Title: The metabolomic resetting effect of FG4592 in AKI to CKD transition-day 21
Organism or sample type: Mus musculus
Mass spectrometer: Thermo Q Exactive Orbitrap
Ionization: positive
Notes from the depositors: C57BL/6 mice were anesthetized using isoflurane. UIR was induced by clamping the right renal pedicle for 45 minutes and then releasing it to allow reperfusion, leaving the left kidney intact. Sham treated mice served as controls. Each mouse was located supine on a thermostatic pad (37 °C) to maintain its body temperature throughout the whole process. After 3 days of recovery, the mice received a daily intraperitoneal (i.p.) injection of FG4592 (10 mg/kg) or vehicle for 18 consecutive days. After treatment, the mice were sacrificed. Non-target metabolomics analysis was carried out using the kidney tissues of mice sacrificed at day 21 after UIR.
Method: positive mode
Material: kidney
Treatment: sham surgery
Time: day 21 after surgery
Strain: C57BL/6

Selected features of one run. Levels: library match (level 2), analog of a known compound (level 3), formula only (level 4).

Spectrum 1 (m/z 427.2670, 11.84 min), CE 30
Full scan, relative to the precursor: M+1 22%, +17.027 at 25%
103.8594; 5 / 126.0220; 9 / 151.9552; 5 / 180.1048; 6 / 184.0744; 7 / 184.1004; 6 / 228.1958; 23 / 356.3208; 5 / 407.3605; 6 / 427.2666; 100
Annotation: No annotation.

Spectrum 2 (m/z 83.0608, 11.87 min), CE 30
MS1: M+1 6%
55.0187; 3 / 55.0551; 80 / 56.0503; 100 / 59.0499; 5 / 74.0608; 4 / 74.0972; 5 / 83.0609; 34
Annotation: Unassigned.

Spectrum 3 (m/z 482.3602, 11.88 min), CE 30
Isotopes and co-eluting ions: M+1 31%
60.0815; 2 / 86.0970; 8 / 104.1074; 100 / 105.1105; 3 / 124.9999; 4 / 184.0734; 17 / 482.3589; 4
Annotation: Lipid LPC O-16:0 (C24H52NO6P, [M+H]+), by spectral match.
Annotated peaks: 60.0815: C3H10N+; 86.0970: C5H12N+; 104.1074: C5H14NO+; 124.9999: C2H6O4P+; 184.0734: C5H15NO4P+; 482.3589: C24H53NO6P+ (precursor)

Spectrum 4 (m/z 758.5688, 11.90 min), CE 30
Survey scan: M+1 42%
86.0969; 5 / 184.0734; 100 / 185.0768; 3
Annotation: [M+H]+ of PC 34:2, C42H80NO8P (rule-based lipid annotation).
Annotated peaks: 86.0969: C5H12N+; 184.0734: C5H15NO4P+

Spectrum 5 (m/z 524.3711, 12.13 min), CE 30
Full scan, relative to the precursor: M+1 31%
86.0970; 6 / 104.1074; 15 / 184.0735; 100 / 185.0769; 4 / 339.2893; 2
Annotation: [M+H]+ of LPC 18:0, C26H54NO7P (rule-based lipid annotation).
Annotated peaks: 86.0970: C5H12N+; 104.1074: C5H14NO+; 184.0735: C5H15NO4P+

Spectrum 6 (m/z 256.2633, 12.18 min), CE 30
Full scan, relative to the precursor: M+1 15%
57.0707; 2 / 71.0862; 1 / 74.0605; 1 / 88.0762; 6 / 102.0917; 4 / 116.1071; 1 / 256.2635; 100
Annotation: Palmitamide, C16H33NO, [M+H]+, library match (level 2). SMILES CCCCCCCCCCCCCCCC(N)=O Lipid shorthand: FA 16:0 amide. Chain, branch and double-bond positions are not determined.
Annotated peaks: 57.0707: C4H9+; 71.0862: C5H11+; 74.0605: C3H8NO+; 88.0762: C4H10NO+; 102.0917: C5H12NO+; 116.1071: C6H14NO+; 256.2635: C16H34NO+ (precursor)

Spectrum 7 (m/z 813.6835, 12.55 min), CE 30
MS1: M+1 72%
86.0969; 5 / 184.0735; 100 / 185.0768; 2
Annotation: SM 42:2;O2, C47H93N2O6P, [M+H]+; sphingomyelin by its class-specific fragments. Sum composition; the individual chains are not resolved.
Annotated peaks: 86.0969: C5H12N+; 184.0735: C5H15NO4P+

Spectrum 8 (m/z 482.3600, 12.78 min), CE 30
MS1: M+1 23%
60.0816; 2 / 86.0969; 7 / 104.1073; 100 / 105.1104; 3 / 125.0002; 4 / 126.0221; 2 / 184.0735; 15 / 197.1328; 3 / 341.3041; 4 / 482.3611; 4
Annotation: LPC O-16:0, C24H52NO6P, [M+H]+ (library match).
Annotated peaks: 60.0816: C3H10N+; 86.0969: C5H12N+; 104.1073: C5H14NO+; 125.0002: C2H6O4P+; 184.0735: C5H15NO4P+; 482.3611: C24H53NO6P+ (precursor)

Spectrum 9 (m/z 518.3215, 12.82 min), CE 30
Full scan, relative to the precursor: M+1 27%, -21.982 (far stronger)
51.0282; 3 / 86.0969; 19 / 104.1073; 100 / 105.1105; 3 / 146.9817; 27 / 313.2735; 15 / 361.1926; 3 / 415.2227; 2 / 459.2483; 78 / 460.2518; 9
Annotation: Lipid LPC 16:0 (C24H50NO7P, [M+Na]+), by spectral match.
Annotated peaks: 86.0969: C5H12N+; 104.1073: C5H14NO+; 146.9817: C2H5NaO4P+; 313.2735: C19H37O3+; 415.2227: C19H37NaO6P+; 459.2483: C21H41NaO7P+

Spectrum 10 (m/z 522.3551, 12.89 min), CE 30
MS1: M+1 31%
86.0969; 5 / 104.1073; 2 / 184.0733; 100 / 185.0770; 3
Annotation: Lipid: LPC 18:1 (C26H52NO7P, [M+H]+). Double-bond position and branching are not determined.
Annotated peaks: 86.0969: C5H12N+; 184.0733: C5H15NO4P+

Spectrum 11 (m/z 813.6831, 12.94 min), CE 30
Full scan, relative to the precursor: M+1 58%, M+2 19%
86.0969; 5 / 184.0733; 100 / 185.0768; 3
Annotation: Fragments are those of a sphingomyelin. Mass fits SM 42:2;O2, C47H93N2O6P, as [M+H]+. Sum composition; the individual chains are not resolved.
Annotated peaks: 86.0969: C5H12N+; 184.0733: C5H15NO4P+

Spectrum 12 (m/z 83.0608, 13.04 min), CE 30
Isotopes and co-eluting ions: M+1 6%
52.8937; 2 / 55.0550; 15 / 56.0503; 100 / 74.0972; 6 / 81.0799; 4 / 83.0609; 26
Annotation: Not annotated.

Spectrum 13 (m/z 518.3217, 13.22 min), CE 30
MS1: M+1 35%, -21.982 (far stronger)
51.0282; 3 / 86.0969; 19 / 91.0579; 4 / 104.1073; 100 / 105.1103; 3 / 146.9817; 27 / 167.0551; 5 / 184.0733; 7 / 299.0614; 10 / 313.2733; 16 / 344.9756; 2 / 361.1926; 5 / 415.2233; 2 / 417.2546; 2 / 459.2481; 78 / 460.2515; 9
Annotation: [M+Na]+ of LPC 16:0, C24H50NO7P; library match, given at the level the spectrum supports. The spectrum gives chain length, not branching or attachment site.
Annotated peaks: 86.0969: C5H12N+; 104.1073: C5H14NO+; 146.9817: C2H5NaO4P+; 415.2233: C19H37NaO6P+; 459.2481: C21H41NaO7P+

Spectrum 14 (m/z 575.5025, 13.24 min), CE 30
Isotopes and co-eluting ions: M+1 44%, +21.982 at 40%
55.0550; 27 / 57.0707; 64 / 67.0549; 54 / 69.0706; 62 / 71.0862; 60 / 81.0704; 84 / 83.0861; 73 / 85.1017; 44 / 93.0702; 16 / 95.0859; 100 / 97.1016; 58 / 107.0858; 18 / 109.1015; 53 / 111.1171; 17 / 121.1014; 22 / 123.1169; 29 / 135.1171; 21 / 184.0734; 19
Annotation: Ion C37H67O4+, likely [M+H-H2O]+ of C37H68O5; structure open.
Annotated peaks: 55.0550: C4H7+; 57.0707: C4H9+; 67.0549: C5H7+; 69.0706: C5H9+; 71.0862: C5H11+; 81.0704: C6H9+; 83.0861: C6H11+; 85.1017: C6H13+; 93.0702: C7H9+; 95.0859: C7H11+; 97.1016: C7H13+; 107.0858: C8H11+; 109.1015: C8H13+; 111.1171: C8H15+; 121.1014: C9H13+; 123.1169: C9H15+; 135.1171: C10H15+; 184.0734: C9H12O4+•

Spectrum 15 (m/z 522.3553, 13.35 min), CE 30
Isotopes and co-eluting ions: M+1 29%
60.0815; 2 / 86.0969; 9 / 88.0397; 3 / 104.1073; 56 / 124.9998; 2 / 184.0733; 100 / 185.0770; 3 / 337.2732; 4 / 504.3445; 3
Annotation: Level 3: LPC 18:1 | C26H52NO7P | [M+H]+.
Annotated peaks: 86.0969: C5H12N+; 104.1073: C5H14NO+; 184.0733: C5H15NO4P+

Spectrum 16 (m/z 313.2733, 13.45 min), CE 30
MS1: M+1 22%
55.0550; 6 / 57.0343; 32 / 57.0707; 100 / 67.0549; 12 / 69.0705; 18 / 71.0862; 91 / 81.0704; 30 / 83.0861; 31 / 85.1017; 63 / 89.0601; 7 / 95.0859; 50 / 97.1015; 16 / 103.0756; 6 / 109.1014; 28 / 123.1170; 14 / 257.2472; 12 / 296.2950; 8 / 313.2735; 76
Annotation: Lipid MG 16:0 (C19H38O4, [M+H-H2O]+); chains and positions are not fixed.
Annotated peaks: 55.0550: C4H7+; 57.0343: C3H5O+; 57.0707: C4H9+; 67.0549: C5H7+; 69.0705: C5H9+; 71.0862: C5H11+; 81.0704: C6H9+; 83.0861: C6H11+; 85.1017: C6H13+; 95.0859: C7H11+; 97.1015: C7H13+; 103.0756: C5H11O2+; 109.1014: C8H13+; 123.1170: C9H15+; 257.2472: C16H33O2+; 313.2735: C19H37O3+ (precursor)

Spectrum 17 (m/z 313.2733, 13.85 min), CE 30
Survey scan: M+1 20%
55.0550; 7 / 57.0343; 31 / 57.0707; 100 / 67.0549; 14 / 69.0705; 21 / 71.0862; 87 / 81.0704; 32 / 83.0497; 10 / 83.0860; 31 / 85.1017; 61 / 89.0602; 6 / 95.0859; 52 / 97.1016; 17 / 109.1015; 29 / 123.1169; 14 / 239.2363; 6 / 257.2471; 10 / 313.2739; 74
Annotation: Lipid MG 16:0 (C19H38O4, [M+H-H2O]+); chains and positions are not fixed.
Annotated peaks: 55.0550: C4H7+; 57.0343: C3H5O+; 57.0707: C4H9+; 67.0549: C5H7+; 69.0705: C5H9+; 71.0862: C5H11+; 81.0704: C6H9+; 83.0497: C5H7O+; 83.0860: C6H11+; 85.1017: C6H13+; 95.0859: C7H11+; 97.1016: C7H13+; 109.1015: C8H13+; 123.1169: C9H15+; 313.2739: C19H37O3+ (precursor)
